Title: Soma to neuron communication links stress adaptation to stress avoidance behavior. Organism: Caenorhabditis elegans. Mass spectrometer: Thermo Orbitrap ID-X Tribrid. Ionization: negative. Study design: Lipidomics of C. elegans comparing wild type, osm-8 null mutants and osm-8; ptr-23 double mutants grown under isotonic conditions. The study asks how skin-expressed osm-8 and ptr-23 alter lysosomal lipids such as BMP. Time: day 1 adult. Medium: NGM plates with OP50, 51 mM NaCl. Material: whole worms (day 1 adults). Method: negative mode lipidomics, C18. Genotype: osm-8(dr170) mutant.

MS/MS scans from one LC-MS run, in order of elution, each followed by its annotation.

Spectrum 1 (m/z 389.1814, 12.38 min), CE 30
57.0347,7 [C3H5O-] 59.0138,100 [C2H3O2-] 87.0085,6 [C3H3O3-] 99.0453,6 [C5H7O2-] 289.6902,5
Interpretation: Ion formula C18H29O9-; adduct and structure open. Estimated probability 0.99.

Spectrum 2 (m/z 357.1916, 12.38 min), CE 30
59.0138,100 [C2H3O2-] 73.9217,17 87.0089,37 [C3H3O3-] 143.0714,34 [C7H11O3-] 170.8760,16 197.9629,16 297.1348,18 [C15H21O6- (loss of C3H8O)] 357.1896,31 [C18H29O7- (precursor)]
Interpretation: Ion formula C18H29O7-; adduct and structure open. Estimated probability 0.98.

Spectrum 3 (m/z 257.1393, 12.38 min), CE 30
53.0705,21 59.0137,21 [C2H3O2- (loss of C11H18O3)] 87.0087,34 [C3H3O3- (loss of C10H18O2)] 153.0922,39 [C9H13O2- (loss of C4H8O3)] 155.0718,44 [C8H11O3- (loss of C5H10O2)] 257.1403,100 [C13H21O5- (precursor)]
Interpretation: Ion formula C13H21O5-; adduct and structure open. Estimated probability 0.94.

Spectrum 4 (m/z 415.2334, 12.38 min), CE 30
57.0349,14 [C3H5O-] 59.0138,100 [C2H3O2-] 87.0089,19 [C3H3O3-] 143.0727,13 270.2677,11 415.2336,15 [C21H35O8- (precursor)]
Interpretation: Ion formula C21H35O8-; adduct and structure open. Estimated probability 0.99.

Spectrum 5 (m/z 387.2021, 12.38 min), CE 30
59.0138,100 [C2H3O2-] 67.9176,15 87.0093,17 [C3H3O3-] 99.0454,15 [C5H7O2-] 104.8663,12 133.0716,12 329.3178,13 387.2004,34 [C19H31O8- (precursor)]
Interpretation: Ion formula C19H31O8-; adduct and structure open. Estimated probability 0.99.

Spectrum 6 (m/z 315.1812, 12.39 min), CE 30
59.0139,100 [C2H3O2-] 79.9739,14 87.0089,27 [C3H3O3-] 87.0452,15 [C4H7O2-] 255.1986,13 255.2325,19 297.0523,13 315.1828,29 [C16H27O6- (precursor)]
Interpretation: Ion formula C16H27O6-; adduct and structure open. Estimated probability 0.99.

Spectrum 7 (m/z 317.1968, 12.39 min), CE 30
57.0344,28 [C3H5O-] 59.0138,100 [C2H3O2-] 87.0090,27 [C3H3O3-] 99.0455,50 [C5H7O2-] 113.0607,20 [C6H9O2-] 257.1079,16 303.0413,14 317.1999,32 [C16H29O6- (precursor)]
Interpretation: Ion formula C16H29O6-; adduct and structure open. Estimated probability 0.98.

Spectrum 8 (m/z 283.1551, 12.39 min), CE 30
57.0346,59 [C3H5O-] 62.0089,52 83.0501,100 [C5H7O-] 271.2979,50 283.1573,75 [C15H23O5- (precursor)]
Interpretation: Ion formula C15H23O5-; adduct and structure open. Estimated probability 0.91.

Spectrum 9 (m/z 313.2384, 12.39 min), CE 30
59.0138,100 [C2H3O2-] 87.0093,14 [C3H3O3-] 91.0222,44 117.0196,16 [C4H5O4- (loss of C14H28)] 255.1970,19 [C15H27O3- (loss of C3H6O)] 313.2374,62 [C18H33O4- (precursor)]
Interpretation: Ion formula C18H33O4-; adduct and structure open. Estimated probability 0.96.

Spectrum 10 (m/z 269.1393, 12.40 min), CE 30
59.0138,100 [C2H3O2-] 72.9930,99 [C2HO3- (loss of C12H20O2)] 81.0849,87 225.1508,83
Interpretation: Ion formula C14H21O5-; adduct and structure open. Estimated probability 0.97.

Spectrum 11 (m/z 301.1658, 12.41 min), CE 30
59.0139,100 [C2H3O2-] 87.0088,21 [C3H3O3-] 99.0448,20 [C5H7O2-] 155.0717,14 [C8H11O3- (loss of C7H14O3)] 196.9267,16 217.8344,15 267.9488,17 301.1670,34 [C15H25O6- (precursor)]
Interpretation: Ion formula C15H25O6-; adduct and structure open. Estimated probability 0.99.

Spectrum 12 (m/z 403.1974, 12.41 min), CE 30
57.0344,13 [C3H5O-] 59.0137,100 [C2H3O2-] 73.0297,13 [C3H5O2-] 97.0659,17 [C6H9O-] 113.0611,16 [C6H9O2-] 270.1481,14 [C14H22O5-•] 356.3907,14
Interpretation: Ion formula C19H31O9-; adduct and structure open. Estimated probability 0.99.

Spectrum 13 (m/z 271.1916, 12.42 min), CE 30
87.0089,54 [C3H3O3- (loss of C12H24O)] 183.1022,37 [C10H15O3- (loss of C5H12O)] 271.1919,100 [C15H27O4- (precursor)]
Interpretation: Ion formula C15H27O4-; adduct and structure open. Estimated probability 0.97.

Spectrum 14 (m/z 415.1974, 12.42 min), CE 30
53.9495,13 59.0138,100 [C2H3O2-] 87.0085,26 [C3H3O3-] 113.0610,16 [C6H9O2-]
Interpretation: Ion formula C20H31O9-; adduct and structure open. Estimated probability 0.98.

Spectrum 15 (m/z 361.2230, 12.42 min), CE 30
57.0347,25 [C3H5O-] 59.0138,100 [C2H3O2-] 97.9102,20 113.0610,27 [C6H9O2-] 301.2059,26
Interpretation: Ion formula C18H33O7-; adduct and structure open. Estimated probability 0.92.

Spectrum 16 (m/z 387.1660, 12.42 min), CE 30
59.0138,100 [C2H3O2-] 87.0091,15 [C3H3O3-] 99.0453,16 [C5H7O2-] 143.0713,19 [C7H11O3-] 340.7671,15
Interpretation: Ion formula C18H27O9-; adduct and structure open. Estimated probability 0.99.

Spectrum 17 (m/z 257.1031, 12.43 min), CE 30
57.0345,50 [C3H5O-] 59.0139,53 [C2H3O2- (loss of C10H14O4)] 87.0088,66 [C3H3O3- (loss of C9H14O3)] 99.0454,30 [C5H7O2- (loss of C7H10O4)] 117.1188,35 153.0926,52 [C9H13O2- (loss of C3H4O4)] 213.1139,36 [C11H17O4- (loss of CO2)] 257.1032,100 [C12H17O6- (precursor)]
Interpretation: Ion formula C12H17O6-; adduct and structure open. Estimated probability 0.99.

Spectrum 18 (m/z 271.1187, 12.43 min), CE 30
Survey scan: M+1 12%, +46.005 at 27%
57.0347,30 [C3H5O-] 87.0089,59 [C3H3O3- (loss of C10H16O3)] 97.0666,31 [C6H9O- (loss of C7H10O5)] 112.9604,25 121.0603,25 210.1326,24 271.1201,100 [C13H19O6- (precursor)]
Interpretation: Ion formula C13H19O6-; adduct and structure open. Estimated probability 0.96.

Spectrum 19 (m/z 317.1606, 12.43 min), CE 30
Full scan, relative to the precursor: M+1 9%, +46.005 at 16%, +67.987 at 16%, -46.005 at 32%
57.0347,23 [C3H5O-] 59.0138,100 [C2H3O2-] 60.0713,15 73.0293,15 [C3H5O2-] 87.0091,32 [C3H3O3-] 99.0454,64 [C5H7O2-] 105.9341,14 257.0433,15 257.1384,29 312.8362,14 317.1599,33 [C15H25O7- (precursor)]
Interpretation: Ion formula C15H25O7-; adduct and structure open. Estimated probability 0.92.

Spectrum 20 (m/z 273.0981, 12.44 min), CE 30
59.0138,100 [C2H3O2-] 78.0760,20 87.0088,49 [C3H3O3- (loss of C9H14O4)] 113.0612,17 [C6H9O2- (loss of C6H8O5)] 165.0496,16 213.0775,58 [C10H13O5- (loss of C2H4O2)] 273.0981,44 [C12H17O7- (precursor)]
Interpretation: Ion formula C12H17O7-; adduct and structure open. Estimated probability 0.99.

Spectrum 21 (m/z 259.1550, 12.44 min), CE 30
53.9392,11 57.0347,17 [C3H5O-] 59.0139,63 [C2H3O2-] 87.0086,100 [C3H3O3- (loss of C10H20O2)] 87.0450,11 [C4H7O2- (loss of C9H16O3)] 110.8729,15 111.0815,19 [C7H11O- (loss of C6H12O4)] 113.0612,18 [C6H9O2- (loss of C7H14O3)] 174.8107,14 249.1231,12 259.1559,47 [C13H23O5- (precursor)]
Interpretation: Ion formula C13H23O5-; adduct and structure open. Estimated probability 1.00.

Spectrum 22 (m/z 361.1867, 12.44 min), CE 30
59.0139,100 [C2H3O2-] 73.0292,21 [C3H5O2-] 97.0656,18 [C6H9O-] 288.7209,15 347.1743,16
Interpretation: Ion formula C17H29O8-; adduct and structure open. Estimated probability 0.98.

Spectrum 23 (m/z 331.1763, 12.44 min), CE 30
59.0138,100 [C2H3O2-] 80.9467,6 87.0091,8 [C3H3O3-] 220.8816,6 271.1206,15 331.1793,10 [C16H27O7- (precursor)]
Interpretation: Ion formula C16H27O7-; adduct and structure open. Estimated probability 0.98.

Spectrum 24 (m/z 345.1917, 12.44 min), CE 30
59.0137,100 [C2H3O2-] 87.0087,32 [C3H3O3-] 87.0450,15 [C4H7O2-] 113.0611,21 [C6H9O2-] 127.0413,15 153.1731,14 158.0173,12
Interpretation: Ion formula C17H29O7-; adduct and structure open. Estimated probability 0.97.

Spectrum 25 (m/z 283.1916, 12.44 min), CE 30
57.0344,35 [C3H5O-] 59.0138,41 [C2H3O2-] 81.0342,34 [C5H5O-] 83.0501,55 [C5H7O-] 92.0779,28 99.0454,29 [C5H7O2- (loss of C11H20O2)] 118.9460,26 122.8613,27 283.1925,100 [C16H27O4- (precursor)]
Interpretation: Ion formula C16H27O4-; adduct and structure open. Estimated probability 0.99.
